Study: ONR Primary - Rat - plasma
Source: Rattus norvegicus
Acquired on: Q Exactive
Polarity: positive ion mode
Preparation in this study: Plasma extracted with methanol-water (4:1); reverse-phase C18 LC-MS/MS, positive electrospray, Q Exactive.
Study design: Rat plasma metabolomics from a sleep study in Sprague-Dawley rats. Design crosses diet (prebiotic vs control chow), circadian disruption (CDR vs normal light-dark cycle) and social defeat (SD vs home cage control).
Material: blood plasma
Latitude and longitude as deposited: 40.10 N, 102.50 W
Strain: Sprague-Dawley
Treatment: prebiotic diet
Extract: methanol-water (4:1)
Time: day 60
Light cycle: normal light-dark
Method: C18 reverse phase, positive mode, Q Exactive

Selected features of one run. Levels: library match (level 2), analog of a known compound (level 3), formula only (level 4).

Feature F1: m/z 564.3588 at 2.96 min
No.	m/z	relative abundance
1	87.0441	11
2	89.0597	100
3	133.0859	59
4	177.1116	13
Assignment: Tentative: dodecaethylene glycol (C24H50O13, [M+NH4]+), OCCOCCOCCOCCOCCOCCOCCOCCOCCOCCOCCOCCO, or a close isomer. Compound class: Organic oxygen compounds / Organooxygen compounds.

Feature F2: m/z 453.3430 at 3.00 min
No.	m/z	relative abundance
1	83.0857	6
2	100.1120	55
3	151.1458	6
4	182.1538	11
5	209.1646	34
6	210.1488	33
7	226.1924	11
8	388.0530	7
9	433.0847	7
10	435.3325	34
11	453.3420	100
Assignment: Assigned ions: 435.3325 C24H43N4O3+, 100.1120 C6H14N+. Ion formula C24H45N4O4+; adduct and structure open. Likely class: Lactams.

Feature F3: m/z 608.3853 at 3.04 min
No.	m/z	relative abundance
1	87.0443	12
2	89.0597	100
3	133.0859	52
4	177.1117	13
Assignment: Peaks explained: 177.1117 C8H17O4+, 133.0859 C6H13O3+, 89.0597 C4H9O2+, 87.0443 C4H7O2+. HO-PEG13-OH, OCCOCCOCCOCCOCCOCCOCCOCCOCCOCCOCCOCCOCCO; C26H54O14, [M+NH4]+. No standard was run. Likely class: Organooxygen compounds.
Candidates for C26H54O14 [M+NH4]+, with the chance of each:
- 97% HO-PEG13-OH, OCCOCCOCCOCCOCCOCCOCCOCCOCCOCCOCCOCCOCCO
- 3% none of these

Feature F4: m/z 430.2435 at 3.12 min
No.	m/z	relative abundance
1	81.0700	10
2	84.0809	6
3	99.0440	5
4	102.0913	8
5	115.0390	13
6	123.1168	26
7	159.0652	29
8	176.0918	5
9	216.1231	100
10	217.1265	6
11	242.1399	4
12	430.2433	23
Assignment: Ion formula C21H36NO8+; adduct and structure open. Likely class: Carboxylic acids and derivatives.

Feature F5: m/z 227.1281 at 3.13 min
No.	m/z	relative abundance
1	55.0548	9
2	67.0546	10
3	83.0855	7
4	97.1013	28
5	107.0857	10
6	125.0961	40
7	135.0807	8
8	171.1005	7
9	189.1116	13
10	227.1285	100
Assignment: Ion formula C12H19O4+; adduct and structure open.

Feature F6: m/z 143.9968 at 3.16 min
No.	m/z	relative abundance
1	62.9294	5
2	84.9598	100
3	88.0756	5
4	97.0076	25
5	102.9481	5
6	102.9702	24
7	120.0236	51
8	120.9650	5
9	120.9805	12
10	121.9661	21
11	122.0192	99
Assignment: No annotation.

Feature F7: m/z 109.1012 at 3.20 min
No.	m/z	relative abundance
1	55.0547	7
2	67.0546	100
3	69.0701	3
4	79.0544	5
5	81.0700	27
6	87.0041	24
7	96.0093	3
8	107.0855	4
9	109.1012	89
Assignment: Assigned ions: 81.0700 C6H9+, 79.0544 C6H7+, 67.0546 C5H7+, 55.0547 C4H7+. Ion formula C8H13+; adduct and structure open.

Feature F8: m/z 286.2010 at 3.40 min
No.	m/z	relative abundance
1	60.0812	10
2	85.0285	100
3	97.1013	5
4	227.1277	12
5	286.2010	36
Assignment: Ion formula C15H28NO4+; adduct and structure open. Likely class: Fatty Acyls.

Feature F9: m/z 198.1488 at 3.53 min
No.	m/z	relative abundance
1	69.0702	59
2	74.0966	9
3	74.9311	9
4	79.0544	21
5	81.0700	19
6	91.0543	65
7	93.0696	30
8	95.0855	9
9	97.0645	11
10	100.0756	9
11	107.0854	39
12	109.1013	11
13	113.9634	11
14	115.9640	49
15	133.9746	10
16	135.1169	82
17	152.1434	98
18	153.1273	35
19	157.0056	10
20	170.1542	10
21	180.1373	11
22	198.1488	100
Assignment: Peaks explained: 152.1434 C10H18N+, 135.1169 C10H15+, 91.0543 C7H7+, 69.0702 C5H9+. Ion formula C11H20NO2+; adduct and structure open.
Candidates, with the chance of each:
- 9% azacyclododecane-2,12-dione, O=C1CCCCCCCCCC(=O)N1 as [M+H]+
- 3% 11-amino-11-oxoundecanoic acid, NC(=O)CCCCCCCCCC(=O)O as [M+H-H2O]+ (in silico)
- 88% none of these

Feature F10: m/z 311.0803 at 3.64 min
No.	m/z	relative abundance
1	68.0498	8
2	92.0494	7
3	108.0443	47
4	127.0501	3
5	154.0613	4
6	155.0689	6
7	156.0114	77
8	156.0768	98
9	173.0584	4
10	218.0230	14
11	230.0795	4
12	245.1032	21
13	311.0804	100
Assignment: Fragment formulas: 156.0768 C6H10N3O2+, 156.0114 C6H6NO2S+. Sulfadimethoxine, C12H14N4O4S, [M+H]+, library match (level 2). SMILES COc1cc(NS(=O)(=O)c2ccc(N)cc2)nc(OC)n1 Alternative with the same formula: Sulfadoxine (COc1ncnc(NS(=O)(=O)c2ccc(N)cc2)c1OC). (Benzene and substituted derivatives)

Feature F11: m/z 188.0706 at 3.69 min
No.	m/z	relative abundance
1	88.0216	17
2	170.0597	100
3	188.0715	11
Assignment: Ion formula C11H10NO2+; adduct and structure open. Another ion of the same compound would help confirm this.

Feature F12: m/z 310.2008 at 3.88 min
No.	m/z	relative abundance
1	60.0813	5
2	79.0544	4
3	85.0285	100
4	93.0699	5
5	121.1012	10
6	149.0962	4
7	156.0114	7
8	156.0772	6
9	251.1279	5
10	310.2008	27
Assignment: acylcarnitine; CAR 10:3; C17H27NO4; [M+H]+.

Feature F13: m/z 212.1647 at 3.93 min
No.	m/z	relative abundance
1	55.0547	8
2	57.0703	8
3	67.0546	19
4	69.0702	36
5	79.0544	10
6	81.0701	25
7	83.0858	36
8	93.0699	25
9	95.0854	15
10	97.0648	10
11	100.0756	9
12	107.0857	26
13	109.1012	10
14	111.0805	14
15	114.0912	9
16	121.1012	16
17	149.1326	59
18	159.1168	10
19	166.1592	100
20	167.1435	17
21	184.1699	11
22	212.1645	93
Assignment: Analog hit: Dodecanedioic acid | O=C(O)CCCCCCCCCCC(=O)O | [M+H-H2O]+ | delta -0.9840 | +HN -O. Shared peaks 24, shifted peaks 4. That gives C12H22NO2+. The link is tentative.

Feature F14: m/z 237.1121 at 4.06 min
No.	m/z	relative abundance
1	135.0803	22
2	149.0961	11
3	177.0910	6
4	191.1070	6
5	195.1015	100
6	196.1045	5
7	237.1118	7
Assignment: Fragments: 195.1015 C11H15O3+, 191.1070 C12H15O2+, 177.0910 C11H13O2+, 149.0961 C10H13O+, 135.0803 C9H11O+. Likely formula C13H16O4 ([M+H]+, ion C13H17O4+).

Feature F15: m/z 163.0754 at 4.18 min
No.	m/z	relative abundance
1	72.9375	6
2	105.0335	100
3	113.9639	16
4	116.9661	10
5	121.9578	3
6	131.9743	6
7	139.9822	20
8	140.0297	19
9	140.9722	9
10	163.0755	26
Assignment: Ion formula C10H11O2+; adduct and structure open.
Candidates, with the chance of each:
- 5% 3-hydroxypropyl benzoate, O=C(OCCCO)c1ccccc1 as [M+H-H2O]+
- 5% Benzoylacetone, CC(=O)CC(=O)c1ccccc1 as [M+H]+
- 4% Allyl benzoate, C=CCOC(=O)c1ccccc1 as [M+H]+
- 86% none of these

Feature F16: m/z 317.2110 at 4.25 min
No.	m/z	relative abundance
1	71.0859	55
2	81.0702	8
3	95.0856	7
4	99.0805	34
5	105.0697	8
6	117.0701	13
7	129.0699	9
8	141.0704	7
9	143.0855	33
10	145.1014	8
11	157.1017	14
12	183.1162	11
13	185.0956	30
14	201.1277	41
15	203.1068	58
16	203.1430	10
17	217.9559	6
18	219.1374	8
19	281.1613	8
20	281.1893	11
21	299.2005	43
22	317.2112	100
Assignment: Ion formula C20H29O3+; adduct and structure open.

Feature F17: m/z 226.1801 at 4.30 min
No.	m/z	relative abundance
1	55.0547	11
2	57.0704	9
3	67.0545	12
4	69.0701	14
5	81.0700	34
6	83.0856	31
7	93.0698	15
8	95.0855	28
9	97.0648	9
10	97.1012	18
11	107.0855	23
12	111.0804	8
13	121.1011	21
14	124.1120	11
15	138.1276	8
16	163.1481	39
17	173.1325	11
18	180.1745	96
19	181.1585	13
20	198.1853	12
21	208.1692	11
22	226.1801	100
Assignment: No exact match. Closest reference: FA 13:1;O2 ([M+H-H2O]+ 227.1642), shifted by -0.9840 (+HN -O). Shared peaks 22, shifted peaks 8. Ion formula C13H24NO2+. Suggests O replaced by NH (such as acid to amide). The link is tentative.

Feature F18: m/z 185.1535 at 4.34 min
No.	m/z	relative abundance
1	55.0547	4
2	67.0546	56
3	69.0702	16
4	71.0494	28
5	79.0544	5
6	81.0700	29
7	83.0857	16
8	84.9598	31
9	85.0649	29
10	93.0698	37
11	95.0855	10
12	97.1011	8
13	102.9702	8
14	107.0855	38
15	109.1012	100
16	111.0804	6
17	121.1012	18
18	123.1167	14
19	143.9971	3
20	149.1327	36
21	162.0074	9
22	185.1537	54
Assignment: Fragments: 109.1012 C8H13+, 67.0546 C5H7+. Ion formula C11H21O2+; adduct and structure open.
Candidates, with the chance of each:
- 11% undecane-2,10-dione, CC(=O)CCCCCCCC(C)=O as [M+H]+
- 4% 4,6-dihydroxy-9-methyldecan-2-one, CC(=O)CC(O)CC(O)CCC(C)C as [M+H-H2O]+
- 85% none of these

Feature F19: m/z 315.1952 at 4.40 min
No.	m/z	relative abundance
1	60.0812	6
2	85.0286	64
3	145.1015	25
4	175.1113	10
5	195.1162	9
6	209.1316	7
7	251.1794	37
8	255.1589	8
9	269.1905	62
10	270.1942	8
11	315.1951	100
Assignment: Assigned ions: 269.1905 C19H25O+, 85.0286 C4H5O2+. Ion formula C20H27O3+; adduct and structure open.

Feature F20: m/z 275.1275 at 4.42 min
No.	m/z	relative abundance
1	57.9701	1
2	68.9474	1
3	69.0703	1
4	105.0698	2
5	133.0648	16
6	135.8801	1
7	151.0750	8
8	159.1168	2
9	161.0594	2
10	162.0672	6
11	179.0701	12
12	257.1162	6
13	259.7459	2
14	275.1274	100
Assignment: Ion formula C16H19O4+; adduct and structure open.
